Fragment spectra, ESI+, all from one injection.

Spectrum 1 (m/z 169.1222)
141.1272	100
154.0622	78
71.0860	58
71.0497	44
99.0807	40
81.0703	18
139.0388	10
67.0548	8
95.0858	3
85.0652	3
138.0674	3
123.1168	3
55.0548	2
The ion is C10H17O2+. Estimated probability 1.00. RT = 2.9 min.
Assigned peaks: 141.1272 = C9H17O+ (CO lost); 99.0807 = C6H11O+ (C4H6O lost); 81.0703 = C6H9+ (C4H8O2 lost); 71.0860 = C5H11+ (C5H6O2 lost); 71.0497 = C4H7O+ (C6H10O lost); 67.0548 = C5H7+ (C5H10O2 lost)

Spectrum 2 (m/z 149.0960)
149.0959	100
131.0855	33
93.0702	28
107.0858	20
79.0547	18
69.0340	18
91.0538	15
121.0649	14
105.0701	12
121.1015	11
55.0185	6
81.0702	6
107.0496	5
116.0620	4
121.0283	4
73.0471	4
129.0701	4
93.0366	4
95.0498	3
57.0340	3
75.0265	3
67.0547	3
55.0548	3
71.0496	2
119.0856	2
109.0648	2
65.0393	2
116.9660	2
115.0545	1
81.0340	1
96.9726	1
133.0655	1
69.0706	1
The ion is C10H13O+. Estimated probability 1.00. RT = 3.0 min.
Assigned peaks: 149.0959 = precursor; 131.0855 = C10H11+ (H2O lost); 121.1015 = C9H13+ (CO lost); 121.0649 = C8H9O+ (C2H4 lost); 119.0856 = C9H11+ (CH2O lost); 116.0620 = C9H8+•; 115.0545 = C9H7+ (CH6O lost); 109.0648 = C7H9O+ (C3H4 lost); 107.0858 = C8H11+ (C2H2O lost); 107.0496 = C7H7O+ (C3H6 lost); 105.0701 = C8H9+ (C2H4O lost); 95.0498 = C6H7O+ (C4H6 lost); 93.0702 = C7H9+ (C3H4O lost); 91.0538 = C7H7+ (C3H6O lost); 81.0702 = C6H9+ (C4H4O lost); 79.0547 = C6H7+ (C4H6O lost); 71.0496 = C4H7O+ (C6H6 lost); 69.0340 = C4H5O+ (C6H8 lost); 67.0547 = C5H7+ (C5H6O lost); 65.0393 = C5H5+ (C5H8O lost); 57.0340 = C3H5O+ (C7H8 lost); 55.0548 = C4H7+ (C6H6O lost); 55.0185 = C3H3O+ (C7H10 lost)

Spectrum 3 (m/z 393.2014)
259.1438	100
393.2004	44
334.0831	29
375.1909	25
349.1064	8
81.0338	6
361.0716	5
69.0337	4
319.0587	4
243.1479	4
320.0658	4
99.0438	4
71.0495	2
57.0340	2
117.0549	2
Likely formula C20H28N2O6 ([M+H]+, ion C20H29N2O6+). Likely class: Diazanaphthalenes. Estimated probability 0.94. RT = 3.0 min.
Structure candidates for C20H28N2O6 [M+H]+, most likely first: Hunanamycin A, Cc1cc2c3c(c1C)C(C)(C)CCn3c(=O)c(=O)n2CC(O)C(O)C(O)CO: 0.49; Cc1cc2nc(OCC(O)C(O)C(O)CO)c(=O)n3c2c(c1C)C(C)(C)CC3: 0.17; none of these: 0.34
Assigned peaks: 393.2004 = precursor; 375.1909 = C20H27N2O5+ (H2O lost); 259.1438 = C15H19N2O2+ (C5H10O4 lost); 81.0338 = C5H5O+; 69.0337 = C4H5O+

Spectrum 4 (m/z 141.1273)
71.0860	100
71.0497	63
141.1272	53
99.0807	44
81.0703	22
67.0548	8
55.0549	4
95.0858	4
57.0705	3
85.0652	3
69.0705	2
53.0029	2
The ion is C9H17O+. May be an in-source fragment. Estimated probability 1.00. RT = 3.0 min.
Assigned peaks: 141.1272 = precursor; 99.0807 = C6H11O+ (C3H6 lost); 81.0703 = C6H9+ (C3H8O lost); 71.0860 = C5H11+ (C4H6O lost); 71.0497 = C4H7O+ (C5H10 lost); 67.0548 = C5H7+ (C4H10O lost); 55.0549 = C4H7+ (C5H10O lost)

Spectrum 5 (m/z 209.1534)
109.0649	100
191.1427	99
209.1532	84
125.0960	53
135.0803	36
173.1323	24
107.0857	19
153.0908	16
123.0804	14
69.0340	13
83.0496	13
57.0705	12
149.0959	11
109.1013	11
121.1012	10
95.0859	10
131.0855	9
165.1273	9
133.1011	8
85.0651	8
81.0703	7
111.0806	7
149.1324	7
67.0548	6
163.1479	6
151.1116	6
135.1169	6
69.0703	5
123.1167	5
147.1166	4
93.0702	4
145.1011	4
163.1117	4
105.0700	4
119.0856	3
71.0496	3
The ion is C13H21O2+. Estimated probability 1.00. RT = 3.0 min.
Assigned peaks: 209.1532 = precursor; 191.1427 = C13H19O+ (H2O lost); 173.1323 = C13H17+ (2 H2O lost); 165.1273 = C11H17O+ (C2H4O lost); 163.1479 = C12H19+ (CH2O2 lost); 153.0908 = C9H13O2+ (C4H8 lost); 151.1116 = C10H15O+ (C3H6O lost); 149.1324 = C11H17+ (C2H4O2 lost); 149.0959 = C10H13O+ (C3H8O lost); 147.1166 = C11H15+ (C2H6O2 lost); 135.1169 = C10H15+ (C3H6O2 lost); 135.0803 = C9H11O+ (C4H10O lost); 133.1011 = C10H13+ (C3H8O2 lost); 131.0855 = C10H11+ (C3H10O2 lost); 125.0960 = C8H13O+ (C5H8O lost); 123.1167 = C9H15+ (C4H6O2 lost); 123.0804 = C8H11O+ (C5H10O lost); 121.1012 = C9H13+ (C4H8O2 lost); 111.0806 = C7H11O+ (C6H10O lost); 109.1013 = C8H13+ (C5H8O2 lost); 109.0649 = C7H9O+ (C6H12O lost); 107.0857 = C8H11+ (C5H10O2 lost); 95.0859 = C7H11+ (C6H10O2 lost); 93.0702 = C7H9+ (C6H12O2 lost); 85.0651 = C5H9O+ (C8H12O lost); 83.0496 = C5H7O+ (C8H14O lost); 81.0703 = C6H9+ (C7H12O2 lost); 69.0703 = C5H9+ (C8H12O2 lost); 69.0340 = C4H5O+ (C9H16O lost); 67.0548 = C5H7+ (C8H14O2 lost); 57.0705 = C4H9+ (C9H12O2 lost)

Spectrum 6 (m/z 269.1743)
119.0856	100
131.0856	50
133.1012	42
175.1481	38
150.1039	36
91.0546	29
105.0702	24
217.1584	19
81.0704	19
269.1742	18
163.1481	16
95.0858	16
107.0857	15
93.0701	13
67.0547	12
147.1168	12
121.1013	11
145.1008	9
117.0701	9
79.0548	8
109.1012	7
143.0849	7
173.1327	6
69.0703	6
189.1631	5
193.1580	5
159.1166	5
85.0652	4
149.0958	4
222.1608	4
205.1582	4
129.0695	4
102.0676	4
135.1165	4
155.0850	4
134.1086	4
The ion is C15H25O4+. Estimated probability 0.99. RT = 3.0 min.
Assigned peaks: 269.1742 = precursor; 205.1582 = C14H21O+ (CH2O2 + H2O lost); 193.1580 = C13H21O+ (C2H4O3 lost); 189.1631 = C14H21+ (CH4O4 lost); 175.1481 = C13H19+ (C2H6O4 lost); 173.1327 = C13H17+ (C2H8O4 lost); 163.1481 = C12H19+ (C3H6O4 lost); 159.1166 = C12H15+ (C3H10O4 lost); 150.1039 = C10H14O+•; 149.0958 = C10H13O+ (C5H12O3 lost); 147.1168 = C11H15+ (C4H10O4 lost); 145.1008 = C11H13+ (C4H12O4 lost); 143.0849 = C11H11+ (C4H14O4 lost); 133.1012 = C10H13+ (C5H12O4 lost); 131.0856 = C10H11+ (C5H14O4 lost); 129.0695 = C10H9+ (C5H16O4 lost); 121.1013 = C9H13+ (C6H12O4 lost); 119.0856 = C9H11+ (C6H14O4 lost); 117.0701 = C9H9+ (C6H16O4 lost); 109.1012 = C8H13+ (C7H12O4 lost); 107.0857 = C8H11+ (C7H14O4 lost); 105.0702 = C8H9+ (C7H16O4 lost); 95.0858 = C7H11+ (C8H14O4 lost); 93.0701 = C7H9+ (C8H16O4 lost); 91.0546 = C7H7+ (C8H18O4 lost); 85.0652 = C5H9O+ (C10H16O3 lost); 81.0704 = C6H9+ (C9H16O4 lost); 79.0548 = C6H7+ (C9H18O4 lost); 69.0703 = C5H9+; 67.0547 = C5H7+

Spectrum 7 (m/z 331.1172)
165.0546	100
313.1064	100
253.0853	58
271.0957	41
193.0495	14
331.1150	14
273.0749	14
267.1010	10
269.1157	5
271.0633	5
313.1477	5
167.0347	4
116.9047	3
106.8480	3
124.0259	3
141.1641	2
The ion is C18H19O6+. Estimated probability 1.00. RT = 3.0 min.
Assigned peaks: 331.1150 = precursor; 267.1010 = C17H15O3+ (CH2O2 + H2O lost); 253.0853 = C16H13O3+ (C2H6O3 lost); 193.0495 = C10H9O4+ (C8H10O2 lost); 165.0546 = C9H9O3+ (C9H10O3 lost)

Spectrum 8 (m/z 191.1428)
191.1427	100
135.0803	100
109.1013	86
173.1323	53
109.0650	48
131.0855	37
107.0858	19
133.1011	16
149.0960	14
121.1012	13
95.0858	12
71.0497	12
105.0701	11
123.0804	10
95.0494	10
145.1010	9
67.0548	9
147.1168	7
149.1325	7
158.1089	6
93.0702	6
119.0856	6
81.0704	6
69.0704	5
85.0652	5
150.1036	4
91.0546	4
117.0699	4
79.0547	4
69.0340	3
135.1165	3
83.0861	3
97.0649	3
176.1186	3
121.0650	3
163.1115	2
The ion is C13H19O+. Estimated probability 1.00. RT = 3.0 min.
Assigned peaks: 191.1427 = precursor; 173.1323 = C13H17+ (H2O lost); 149.1325 = C11H17+ (C2H2O lost); 149.0960 = C10H13O+ (C3H6 lost); 147.1168 = C11H15+ (C2H4O lost); 145.1010 = C11H13+ (C2H6O lost); 135.0803 = C9H11O+ (C4H8 lost); 133.1011 = C10H13+ (C3H6O lost); 131.0855 = C10H11+ (C3H8O lost); 123.0804 = C8H11O+ (C5H8 lost); 121.1012 = C9H13+ (C4H6O lost); 119.0856 = C9H11+ (C4H8O lost); 109.1013 = C8H13+ (C5H6O lost); 109.0650 = C7H9O+ (C6H10 lost); 107.0858 = C8H11+ (C5H8O lost); 105.0701 = C8H9+ (C5H10O lost); 95.0858 = C7H11+ (C6H8O lost); 95.0494 = C6H7O+ (C7H12 lost); 93.0702 = C7H9+ (C6H10O lost); 85.0652 = C5H9O+ (C8H10 lost); 81.0704 = C6H9+ (C7H10O lost); 71.0497 = C4H7O+ (C9H12 lost); 69.0704 = C5H9+ (C8H10O lost); 67.0548 = C5H7+ (C8H12O lost)

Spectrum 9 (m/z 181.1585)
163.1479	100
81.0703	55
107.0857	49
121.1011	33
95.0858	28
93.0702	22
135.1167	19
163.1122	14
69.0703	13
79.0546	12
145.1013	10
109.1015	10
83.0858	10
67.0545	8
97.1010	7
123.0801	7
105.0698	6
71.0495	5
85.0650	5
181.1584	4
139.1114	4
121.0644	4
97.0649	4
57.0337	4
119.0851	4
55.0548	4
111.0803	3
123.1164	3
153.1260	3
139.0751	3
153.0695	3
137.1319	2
The ion is C12H21O+. Estimated probability 1.00. RT = 3.0 min.
Assigned peaks: 181.1584 = precursor; 163.1479 = C12H19+ (H2O lost); 135.1167 = C10H15+ (C2H6O lost); 123.0801 = C8H11O+ (C4H10 lost); 121.1011 = C9H13+ (C3H8O lost); 109.1015 = C8H13+ (C4H8O lost); 107.0857 = C8H11+ (C4H10O lost); 97.1010 = C7H13+ (C5H8O lost); 95.0858 = C7H11+ (C5H10O lost); 93.0702 = C7H9+ (C5H12O lost); 85.0650 = C5H9O+ (C7H12 lost); 83.0858 = C6H11+ (C6H10O lost); 81.0703 = C6H9+ (C6H12O lost); 79.0546 = C6H7+ (C6H14O lost); 71.0495 = C4H7O+ (C8H14 lost); 69.0703 = C5H9+ (C7H12O lost); 67.0545 = C5H7+ (C7H14O lost)

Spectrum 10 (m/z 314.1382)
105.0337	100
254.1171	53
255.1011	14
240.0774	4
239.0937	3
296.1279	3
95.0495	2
Likely formula C18H19NO4 ([M+H]+, ion C18H20NO4+). Estimated probability 0.85. RT = 3.1 min.
Assigned peaks: 255.1011 = C16H15O3+ (C2H5NO lost); 254.1171 = C16H16NO2+ (C2H4O2 lost); 105.0337 = C7H5O+

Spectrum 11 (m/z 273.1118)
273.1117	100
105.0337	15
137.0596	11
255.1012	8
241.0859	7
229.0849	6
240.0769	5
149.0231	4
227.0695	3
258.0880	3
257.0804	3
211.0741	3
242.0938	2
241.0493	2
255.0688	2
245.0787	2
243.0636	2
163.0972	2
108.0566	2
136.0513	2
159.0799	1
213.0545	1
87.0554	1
The ion is C16H17O4+. Estimated probability 0.93. RT = 3.1 min.
Assigned peaks: 273.1117 = precursor; 257.0804 = C15H13O4+ (CH4 lost); 255.1012 = C16H15O3+ (H2O lost); 242.0938 = C15H14O3+•; 241.0859 = C15H13O3+ (CH4O lost); 213.0545 = C13H9O3+ (C3H8O lost); 159.0799 = C11H11O+ (C5H6O3 lost); 149.0231 = C8H5O3+ (C8H12O lost); 137.0596 = C8H9O2+ (C8H8O2 lost); 136.0513 = C8H8O2+•; 108.0566 = C7H8O+•; 105.0337 = C7H5O+ (C9H12O3 lost)

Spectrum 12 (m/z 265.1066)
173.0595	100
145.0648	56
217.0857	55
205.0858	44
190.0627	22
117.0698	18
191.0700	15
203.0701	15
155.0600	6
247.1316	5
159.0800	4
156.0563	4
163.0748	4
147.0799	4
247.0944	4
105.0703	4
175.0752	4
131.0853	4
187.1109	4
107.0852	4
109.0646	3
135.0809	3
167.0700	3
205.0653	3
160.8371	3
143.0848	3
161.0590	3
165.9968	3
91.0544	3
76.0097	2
The ion is C14H17O5+. Estimated probability 1.00. RT = 3.1 min.
Assigned peaks: 217.0857 = C13H13O3+ (CH4O2 lost); 205.0858 = C12H13O3+ (C2H4O2 lost); 203.0701 = C12H11O3+ (C2H6O2 lost); 191.0700 = C11H11O3+ (C3H6O2 lost); 190.0627 = C11H10O3+•; 173.0595 = C11H9O2+ (C3H8O3 lost); 163.0748 = C10H11O2+ (C4H6O3 lost); 159.0800 = C11H11O+ (C3H6O4 lost); 147.0799 = C10H11O+ (C4H6O4 lost); 145.0648 = C10H9O+ (C4H8O4 lost); 117.0698 = C9H9+ (C5H8O5 lost)

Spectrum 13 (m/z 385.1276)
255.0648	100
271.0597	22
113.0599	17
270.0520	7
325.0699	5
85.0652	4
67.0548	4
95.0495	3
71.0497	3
Likely formula C21H20O7 ([M+H]+, ion C21H21O7+). Estimated probability 0.94. RT = 3.1 min.
Assigned peaks: 271.0597 = C15H11O5+ (C6H10O2 lost); 255.0648 = C15H11O4+ (C6H10O3 lost); 113.0599 = C6H9O2+; 85.0652 = C5H9O+

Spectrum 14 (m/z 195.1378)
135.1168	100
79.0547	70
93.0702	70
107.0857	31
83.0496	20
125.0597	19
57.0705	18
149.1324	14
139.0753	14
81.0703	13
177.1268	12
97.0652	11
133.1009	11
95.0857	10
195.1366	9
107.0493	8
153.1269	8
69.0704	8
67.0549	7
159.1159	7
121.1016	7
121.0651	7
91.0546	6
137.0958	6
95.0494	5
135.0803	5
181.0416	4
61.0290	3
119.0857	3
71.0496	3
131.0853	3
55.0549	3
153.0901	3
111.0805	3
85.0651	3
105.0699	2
The ion is C12H19O2+. Estimated probability 1.00. RT = 3.1 min.
Assigned peaks: 195.1366 = precursor; 177.1268 = C12H17O+ (H2O lost); 153.1269 = C10H17O+ (C2H2O lost); 149.1324 = C11H17+ (CH2O2 lost); 139.0753 = C8H11O2+ (C4H8 lost); 137.0958 = C9H13O+ (C3H6O lost); 135.1168 = C10H15+ (C2H4O2 lost); 135.0803 = C9H11O+ (C3H8O lost); 133.1009 = C10H13+ (C2H6O2 lost); 125.0597 = C7H9O2+ (C5H10 lost); 121.1016 = C9H13+ (C3H6O2 lost); 121.0651 = C8H9O+ (C4H10O lost); 107.0857 = C8H11+ (C4H8O2 lost); 107.0493 = C7H7O+ (C5H12O lost); 97.0652 = C6H9O+ (C6H10O lost); 95.0857 = C7H11+ (C5H8O2 lost); 95.0494 = C6H7O+ (C6H12O lost); 93.0702 = C7H9+ (C5H10O2 lost); 91.0546 = C7H7+ (C5H12O2 lost); 83.0496 = C5H7O+ (C7H12O lost); 81.0703 = C6H9+ (C6H10O2 lost); 79.0547 = C6H7+ (C6H12O2 lost); 69.0704 = C5H9+ (C7H10O2 lost); 67.0549 = C5H7+ (C7H12O2 lost); 57.0705 = C4H9+ (C8H10O2 lost)

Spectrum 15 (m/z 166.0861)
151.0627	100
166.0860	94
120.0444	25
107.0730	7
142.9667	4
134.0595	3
Likely formula C9H11NO2 ([M+H]+, ion C9H12NO2+). Likely class: Benzene and substituted derivatives. Estimated probability 1.00. RT = 3.1 min.
Structure candidates for C9H11NO2 [M+H]+, most likely first: methyl 4-(methylamino)benzoate, CNc1ccc(C(=O)OC)cc1: 0.48; 4-(Dimethylamino)benzoic acid, CN(C)c1ccc(C(=O)O)cc1: 0.08; none of these: 0.44
Assigned peaks: 166.0860 = precursor; 151.0627 = C8H9NO2+•; 120.0444 = C7H6NO+ (C2H6O lost)

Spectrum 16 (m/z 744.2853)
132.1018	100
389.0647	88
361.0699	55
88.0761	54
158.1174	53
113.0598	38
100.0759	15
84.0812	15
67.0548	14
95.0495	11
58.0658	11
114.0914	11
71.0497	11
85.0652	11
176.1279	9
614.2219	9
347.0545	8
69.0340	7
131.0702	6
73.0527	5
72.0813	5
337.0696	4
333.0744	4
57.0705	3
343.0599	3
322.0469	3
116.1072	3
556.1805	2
Likely formula C37H45NO15 ([M+H]+, ion C37H46NO15+). Likely class: Anthracyclines. Estimated probability 1.00. RT = 3.2 min.
Structure candidates for C37H45NO15 [M+H]+, most likely first: COC(=O)C1c2cc3c(c(O)c2C(OC2CC(N(C)C)C(OC4CC(O)C(O)C(C)O4)C(C)O2)CC1(O)CC(C)=O)C(=O)c1c(O)ccc(O)c1C3=O (in silico): 0.07; COC(=O)C1c2c(O)c3c(c(O)c2C(OC2CC(N(C)C)C(OC4CC(O)C(O)C(C)O4)C(C)O2)CC1(O)CC(C)=O)C(=O)c1c(O)cccc1C3=O (in silico): 0.03; none of these: 0.90
Assigned peaks: 347.0545 = C20H11O6+; 176.1279 = C8H18NO3+; 158.1174 = C8H16NO2+; 132.1018 = C6H14NO2+; 131.0702 = C6H11O3+; 114.0914 = C6H12NO+; 113.0598 = C6H9O2+; 100.0759 = C5H10NO+; 95.0495 = C6H7O+; 88.0761 = C4H10NO+; 85.0652 = C5H9O+; 84.0812 = C5H10N+; 72.0813 = C4H10N+; 71.0497 = C4H7O+; 69.0340 = C4H5O+; 67.0548 = C5H7+; 58.0658 = C3H8N+

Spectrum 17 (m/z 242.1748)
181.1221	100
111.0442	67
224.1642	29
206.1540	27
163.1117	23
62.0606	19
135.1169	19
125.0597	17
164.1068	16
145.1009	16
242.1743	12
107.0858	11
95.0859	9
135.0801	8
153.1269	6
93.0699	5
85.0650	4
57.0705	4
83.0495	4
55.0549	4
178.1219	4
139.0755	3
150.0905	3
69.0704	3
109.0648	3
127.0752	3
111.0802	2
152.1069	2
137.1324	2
The ion is C13H24NO3+. Estimated probability 1.00. RT = 3.2 min.
Assigned peaks: 242.1743 = precursor; 224.1642 = C13H22NO2+ (H2O lost); 206.1540 = C13H20NO+ (2 H2O lost); 181.1221 = C11H17O2+ (C2H7NO lost); 164.1068 = C10H14NO+ (C3H10O2 lost); 163.1117 = C11H15O+ (C2H9NO2 lost); 153.1269 = C10H17O+ (C3H7NO2 lost); 145.1009 = C11H13+ (C2H11NO3 lost); 135.1169 = C10H15+ (C3H9NO3 lost); 125.0597 = C7H9O2+ (C6H15NO lost); 111.0442 = C6H7O2+ (C7H17NO lost); 107.0858 = C8H11+ (C5H13NO3 lost); 95.0859 = C7H11+ (C6H13NO3 lost); 93.0699 = C7H9+ (C6H15NO3 lost); 85.0650 = C5H9O+ (C8H15NO2 lost); 62.0606 = C2H8NO+ (C11H16O2 lost); 57.0705 = C4H9+ (C9H15NO3 lost)

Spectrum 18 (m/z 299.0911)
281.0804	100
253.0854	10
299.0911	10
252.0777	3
Likely formula C17H14O5 ([M+H]+, ion C17H15O5+). Estimated probability 0.93. RT = 3.2 min.
Assigned peaks: 299.0911 = precursor; 281.0804 = C17H13O4+ (H2O lost); 253.0854 = C16H13O3+ (CH2O2 lost)

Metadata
Sample origin: Streptomyces sp.
Mass spectrometer: Q Exactive HF
Study design: Non-targeted metabolomics of extracts from Streptomyces isolates, intended for natural product discovery in a teaching class. Extracts of several isolates are compared with a media blank and a QC mix.
Study: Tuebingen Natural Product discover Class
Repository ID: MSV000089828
